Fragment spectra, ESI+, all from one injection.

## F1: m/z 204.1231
60.0452(0.232) C2H6NO+ loss of C7H12O3
60.0816(0.174) C3H10N+ loss of C6H8O4
70.0659(0.118) C4H8N+ loss of C5H10O4
72.0815(0.221) C4H10N+ loss of C5H8O4
84.0450(0.232) C4H6NO+ loss of C5H12O3
84.0814(0.795) C5H10N+ loss of C4H8O4
85.0290(1.000) C4H5O2+ loss of C5H13NO2
100.0760(0.145) C5H10NO+ loss of C4H8O3
112.1125(0.142) C7H14N+ loss of C2H4O4
116.0709(0.139) C5H10NO2+ loss of C4H8O2
118.0866(0.141) C5H12NO2+ loss of C4H6O2
126.0553(0.297) C6H8NO2+ loss of C3H10O2
129.1024(0.462)
129.1388(0.113)
130.0865(0.299) C6H12NO2+ loss of C3H6O2
130.1229(0.122) C7H16NO+ loss of C2H2O3
138.0550(0.162) C7H8NO2+ loss of C2H10O2
144.0656(0.135) C6H10NO3+ loss of C3H8O
144.1023(0.114) C7H14NO2+ loss of C2H4O2
145.0498(0.152) C6H9O4+ loss of C3H9N
147.1129(0.169)
158.1290(0.134)
159.1129(0.119)
160.0874(0.115)
186.0660(0.343)
187.0090(0.168)
195.0364(0.649)
204.1225(0.349) C9H18NO4+ precursor
Best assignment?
Composition C9H18NO4+; not identified further. Confidence 0.99. Retention time: 20 s.

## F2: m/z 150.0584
56.0503(1.000) C3H6N+ loss of C2H6O2S
56.9656(0.196)
60.0816(0.027)
61.0115(0.368) C2H5S+ loss of C3H7NO2
74.0244(0.057) C2H4NO2+ loss of C3H8S
74.0607(0.084) C3H8NO+ loss of C2H4OS
82.0143(0.035)
84.0451(0.060) C4H6NO+ loss of CH6OS
84.0816(0.025)
85.0292(0.031)
85.0483(0.070)
86.9932(0.051)
87.0269(0.105) C4H7S+ loss of CH5NO2
94.0658(0.034)
100.0248(0.278)
102.0554(0.288) C4H8NO2+ loss of CH4S
104.0533(0.961) C4H10NS+ loss of CH2O2
105.0037(0.159)
105.0569(0.024)
110.0088(0.038)
118.0352(0.102)
122.0602(0.025)
123.0142(0.028)
128.0195(0.488)
132.0445(0.024)
133.0320(0.663) C5H9O2S+ loss of NH3
146.0299(0.109)
150.0576(0.126) C5H12NO2S+ precursor
Best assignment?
C5H11NO2S, seen as [M+H]+; assigned to Methionine, CSCCC(N)C(=O)O. Class: Carboxylic acids and derivatives. Confidence 0.97. Retention time: 21 s.
Chance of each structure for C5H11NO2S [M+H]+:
  Methionine, CSCCC(N)C(=O)O 97%
  other 3%

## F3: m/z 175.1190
58.0659(0.020)
60.0564(0.667)
70.0658(1.000) C4H8N+ loss of C2H7N3O2
71.0691(0.022)
72.0815(0.072) C4H10N+ loss of C2H5N3O2
84.0814(0.046)
84.9603(0.035)
87.0447(0.019)
98.9758(0.021)
100.0762(0.025)
101.0601(0.049)
112.0760(0.074)
112.0873(0.078) C5H10N3+ loss of CH5NO2
112.1124(0.024)
113.0713(0.043) C5H9N2O+ loss of CH6N2O
115.0869(0.055) C5H11N2O+ loss of CH4N2O
116.0709(0.591) C5H10NO2+ (*CCCC(N)C(=O)O)
116.9861(0.022)
117.0549(0.032)
117.0743(0.019)
130.0975(0.218) C5H12N3O+ loss of CH3NO
132.0211(0.101)
140.1070(0.067)
157.1083(0.035) C6H13N4O+ loss of H2O
158.0925(0.192) C6H12N3O2+ loss of NH3
158.1173(0.019)
159.0766(0.051)
175.1190(0.639) C6H15N4O2+ precursor
Identity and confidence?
[M+H]+ of Arginine (C6H14N4O2); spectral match. O=C(O)C(N)CCCNC(=N)N A positional isomer or stereoisomer could give the same spectrum. Compound class: Organic acids and derivatives > Carboxylic acids and derivatives. Retention time: 16 s.

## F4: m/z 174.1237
56.9656(0.108)
57.0455(0.153) C2H5N2+ loss of C5H11NO2
60.0564(0.314)
70.0658(0.482) C4H8N+ loss of C3H8N2O2
71.0611(0.201) C3H7N2+ loss of C4H9NO2
72.0814(0.095) C4H10N+ loss of C3H6N2O2
84.0814(0.038) C5H10N+ loss of C2H6N2O2
84.9603(0.040)
86.0605(0.044) C4H8NO+ loss of C3H8N2O
87.0446(0.273) C4H7O2+ loss of C3H9N3
104.0710(0.166) C4H10NO2+ loss of C3H6N2
112.0873(0.042) C5H10N3+ loss of C2H6O2
114.0553(0.040) C5H8NO2+ loss of C2H8N2
114.0916(0.057) C6H12NO+ loss of CH4N2O
115.0756(0.035) C6H11O2+ loss of CH5N3
115.0869(0.031) C5H11N2O+ loss of C2H5NO
116.0709(0.277) C5H10NO2+ loss of C2H6N2
118.0865(0.038) C5H12NO2+ loss of C2H4N2
125.0710(0.037) C6H9N2O+ loss of CH7NO
128.0708(0.087) C6H10NO2+ loss of CH6N2
128.1072(0.035)
129.1023(0.039) C6H13N2O+ loss of CH3NO
130.0975(0.095) C5H12N3O+ loss of C2H4O
143.0816(0.061) C6H11N2O2+ loss of CH5N
146.9963(0.056)
157.1085(0.034)
158.0924(0.086) C6H12N3O2+ loss of CH4
174.1237(1.000) C7H16N3O2+ precursor
What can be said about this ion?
Likely formula C7H15N3O2 ([M+H]+, ion C7H16N3O2+). Class: Carboxylic acids and derivatives. Confidence 0.91. Retention time: 23 s.
Chance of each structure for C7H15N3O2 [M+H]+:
  CN=C(NC)NCCCC(=O)O (in silico) 21%
  other 79%

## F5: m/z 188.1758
56.9656(0.014)
58.0660(0.025) C3H8N+ loss of C6H14N2O
70.0658(0.020) C4H8N+ loss of C5H14N2O
72.0451(0.022) C3H6NO+ loss of C6H16N2
72.0815(1.000) C4H10N+ (*CCCCN)
73.0848(0.021)
84.0814(0.099) C5H10N+ loss of C4H12N2O
84.9603(0.201)
100.0762(0.837) C5H10NO+ (*CCCNC(C)=O)
101.0793(0.019)
102.9707(0.054)
112.1124(0.022) C7H14N+ loss of C2H8N2O
114.0917(0.082) C6H12NO+ loss of C3H10N2
117.1026(0.115) C5H13N2O+ (*NCCCNC(C)=O)
119.0193(0.023)
120.9812(0.030)
126.0915(0.041)
128.0706(0.014)
129.0035(0.020)
129.1025(0.046) C6H13N2O+ (*CNCCCNC(C)=O)
130.0865(0.044)
131.1180(0.013) C6H15N2O+ (*CNCCCNC(C)=O)
147.0138(0.057)
166.0019(0.027)
171.1493(0.378) C9H19N2O+ loss of NH3
172.1532(0.018)
184.0126(0.143)
188.1758(0.309) C9H22N3O+ precursor
Annotation?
Level 2: N1-Acetylspermidine | C9H21N3O | [M+H]+ | CC(=O)NCCCNCCCCN. Compound class: Organic acids and derivatives / Carboximidic acids and derivatives. Retention time: 16 s.

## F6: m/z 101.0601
53.0394(0.014)
55.0551(1.000) C4H7+ loss of CH2O2
56.0503(0.575)
56.9656(0.042)
57.0343(0.034)
57.0536(0.035)
58.9541(0.077)
58.9986(0.065)
59.0499(0.297) C3H7O+ loss of C2H2O
59.9549(0.055)
59.9994(0.024)
60.9513(0.127)
60.9961(0.018)
72.0814(0.071)
73.0655(0.011)
77.0090(0.083)
78.0098(0.026)
79.0065(0.018)
82.0144(0.049)
82.0657(0.020)
83.0150(0.016)
83.0497(0.167) C5H7O+ loss of H2O
84.0118(0.011)
84.0450(0.105)
84.0814(0.034)
86.9932(0.021)
95.0194(0.019)
101.0601(0.308) C5H9O2+ precursor
Which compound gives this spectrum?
Likely formula C5H8O2 ([M+H]+, ion C5H9O2+). Confidence 0.96. Retention time: 18 s.
Chance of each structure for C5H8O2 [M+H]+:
  5-valerolactone, O=C1CCCCO1 48%
  4-pentenoic acid, C=CCCC(=O)O 5%
  Gamma-Valerolactone, CC1CCC(=O)O1 5%
  Glutaraldehyde, O=CCCCC=O 3%
  other 39%

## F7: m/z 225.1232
55.0551(0.033) C4H7+ loss of C7H10N2O3
70.0658(0.037) C4H8N+ loss of C7H9NO3
72.0814(0.023) C4H10N+ loss of C7H7NO3
80.0500(0.028) C5H6N+ loss of C6H11NO3
84.0449(0.020) C4H6NO+ loss of C7H11NO2
84.0814(0.095) C5H10N+ loss of C6H7NO3
86.0969(0.018) C5H12N+ loss of C6H5NO3
101.0602(0.057) C5H9O2+ loss of C6H8N2O
108.0449(0.029) C6H6NO+ loss of C5H11NO2
109.0764(0.114) C6H9N2+ loss of C5H8O3
110.0717(0.046)
114.0554(0.018) C5H8NO2+ loss of C6H9NO
120.0811(0.050) C8H10N+ loss of C3H7NO3
122.0840(0.017)
123.0919(0.081) C7H11N2+ loss of C4H6O3
126.0552(0.102) C6H8NO2+ loss of C5H9NO
135.0918(0.084) C8H11N2+ loss of C3H6O3
137.1078(0.027) C8H13N2+ loss of C3H4O3
153.1022(0.052) C8H13N2O+ loss of C3H4O2
163.0501(0.027) C8H7N2O2+ loss of C3H10O
163.0867(0.042) C9H11N2O+ loss of C2H6O2
165.1023(0.018) C9H13N2O+ loss of C2H4O2
179.1180(0.137) C10H15N2O+ loss of CH2O2
181.0972(0.063) C9H13N2O2+ loss of C2H4O
181.1335(0.155) C10H17N2O+ loss of CO2
198.0872(0.039)
219.9836(0.018)
225.1233(1.000) C11H17N2O3+ precursor
What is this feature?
Composition C11H17N2O3+; not identified further. Confidence 0.98. Retention time: 22 s.

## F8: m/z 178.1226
56.9313(0.042)
56.9528(0.043)
58.0660(0.198) C3H8N+ loss of C8H8O
91.0548(0.132) C7H7+ loss of C4H9NO
98.9846(0.111)
104.8875(0.050)
119.0495(0.598) C8H7O+ loss of C3H9N
124.8978(0.048)
155.9741(0.069)
178.1228(1.000) C11H16NO+ precursor
What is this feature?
Composition C11H16NO+; not identified further. Confidence 1.00. Retention time: 9 s.
Chance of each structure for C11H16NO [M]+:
  (3-formylphenyl)methyl-trimethylazanium, C[N+](C)(C)Cc1cccc(C=O)c1 34%
  (2-formylphenyl)methyl-trimethylazanium, C[N+](C)(C)Cc1ccccc1C=O 27%
  trimethyl(phenacyl)azanium, C[N+](C)(C)CC(=O)c1ccccc1 16%
  (4-formylphenyl)methyl-trimethylazanium, C[N+](C)(C)Cc1ccc(C=O)cc1 4%
  other 19%

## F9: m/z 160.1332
55.0551(0.112) C4H7+ loss of C4H11NO2
56.9656(0.009)
59.0499(0.018)
60.0816(0.318) C3H10N+ loss of C5H8O2
61.0849(0.006)
70.0658(0.033) C4H8N+ loss of C4H10O2
71.0691(0.010)
72.0815(0.056) C4H10N+ loss of C4H8O2
83.0497(0.084) C5H7O+ loss of C3H11NO
84.0814(0.010)
84.9603(0.012)
100.0762(0.027) C5H10NO+ loss of C3H8O
101.0602(0.521) C5H9O2+ loss of C3H9N
102.0634(0.018)
102.0916(0.007)
103.0245(0.011)
113.0713(0.015)
114.0553(0.006)
114.0747(0.007)
114.0915(0.007)
116.0479(0.007)
119.0191(0.006)
126.1279(0.008)
128.0199(0.007)
133.0347(0.054)
150.0074(0.007)
151.0451(0.021)
160.1333(1.000) C8H18NO2+ precursor
Best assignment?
Composition C8H18NO2+; not identified further. Confidence 1.00. Retention time: 18 s.

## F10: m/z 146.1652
56.9656(0.014)
58.0660(0.058) C3H8N+ loss of C4H12N2
60.0816(0.047)
72.0815(1.000) C4H10N+ (*CCCCN)
73.0848(0.026)
75.0924(0.077) C3H11N2+ loss of C4H9N
84.0814(0.235)
87.0446(0.090)
91.0547(0.011)
101.0602(0.016)
112.1124(0.287)
113.1158(0.012)
119.0494(0.065)
128.0195(0.016)
128.1071(0.012)
129.1388(0.136) C7H17N2+ loss of NH3
130.0865(0.066)
146.1653(0.107) C7H20N3+ precursor
Best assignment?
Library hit: spermidine; C7H19N3; [M+H]+; NCCCCNCCCN. (Organic nitrogen compounds > Organonitrogen compounds). Retention time: 20 s.

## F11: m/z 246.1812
70.0659(0.261) C4H8N+ loss of C7H16N2O3
72.0815(1.000) C4H10N+ loss of C7H14N2O3
84.0814(0.995) C5H10N+ loss of C6H14N2O3
84.9603(0.134)
86.0970(0.224) C5H12N+ loss of C6H12N2O3
100.0762(0.304) C5H10NO+ loss of C6H14N2O2
112.1125(0.371) C7H14N+ loss of C4H10N2O3
114.0666(0.110) C4H8N3O+ loss of C7H16O2
115.0872(0.081) C5H11N2O+ loss of C6H13NO2
116.0710(0.083) C5H10NO2+ loss of C6H14N2O
129.1025(0.694) C6H13N2O+ loss of C5H11NO2
129.1389(0.346) C7H17N2+ loss of C4H7NO3
130.0500(0.112) C5H8NO3+ loss of C6H16N2
130.0866(0.441) C6H12NO2+ loss of C5H12N2O
130.1227(0.084) C7H16NO+ loss of C4H8N2O2
146.1649(0.080) C7H20N3+ loss of C4H4O3
147.0766(0.118) C5H11N2O3+ loss of C6H13N
147.1129(0.684) C6H15N2O2+ loss of C5H9NO
148.0607(0.101)
158.0822(0.086) C7H12NO3+ loss of C4H12N2
158.0917(0.094) C6H12N3O2+ loss of C5H12O
171.1495(0.193) C9H19N2O+ loss of C2H5NO2
172.0970(0.115) C8H14NO3+ loss of C3H10N2
175.1196(0.271)
191.9888(0.092)
192.9868(0.096)
229.1542(0.331) C11H21N2O3+ loss of NH3
246.1815(0.935) C11H24N3O3+ precursor
Identity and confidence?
Likely formula C11H23N3O3 ([M+H]+, ion C11H24N3O3+). Class: Carboxylic acids and derivatives. Confidence 0.92. Retention time: 19 s.
Chance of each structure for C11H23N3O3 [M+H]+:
  Valyllysine, CC(C)C(N)C(=O)NC(CCCCN)C(=O)O 39%
  Lysylvaline, CC(C)C(NC(=O)C(N)CCCCN)C(=O)O 5%
  other 56%

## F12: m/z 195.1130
55.0550(0.052) C4H7+ loss of C6H8N2O2
70.0658(0.041) C4H8N+ loss of C6H7NO2
72.0814(0.028) C4H10N+ loss of C6H5NO2
83.0497(0.028) C5H7O+ loss of C5H8N2O
84.0449(0.025) C4H6NO+ loss of C6H9NO
84.0814(0.198) C5H10N+ loss of C5H5NO2
86.0970(0.081) C5H12N+ loss of C5H3NO2
87.0446(0.160) C4H7O2+ loss of C6H8N2
96.0448(0.121) C5H6NO+ loss of C5H9NO
101.0602(0.105) C5H9O2+ loss of C5H6N2
109.0763(0.129) C6H9N2+ loss of C4H6O2
122.0273(0.032)
122.0841(0.049) C7H10N2+•
123.0919(0.338) C7H11N2+ loss of C3H4O2
129.1022(0.040) C6H13N2O+ loss of C4H2O
135.0917(0.235) C8H11N2+ loss of C2H4O2
136.0755(0.028) C8H10NO+ loss of C2H5NO
136.1003(0.034)
137.1074(0.243) C8H13N2+ loss of C2H2O2
138.0662(0.036)
150.1026(0.031)
151.1230(0.485) C9H15N2+ loss of CO2
172.0453(0.024)
175.1188(0.023)
179.1292(0.076)
189.0362(0.040)
190.0372(0.045)
195.1128(1.000) C10H15N2O2+ precursor
Identity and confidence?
Composition C10H15N2O2+; not identified further. Confidence 0.99. Retention time: 22 s.

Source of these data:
Organism: Rattus norvegicus
Mass spectrometer: Q Exactive
Extract: methanol-water methanol-water (1:1)
Strain: Sprague Dawley
Sleep: sleep deprivation
Latitude and longitude as deposited: 42.06 N, 87.67 W
Method: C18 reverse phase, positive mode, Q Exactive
Treatment: control diet
Time: time point 4
Material: feces
Title: ONR Primary - Stool and Plasma
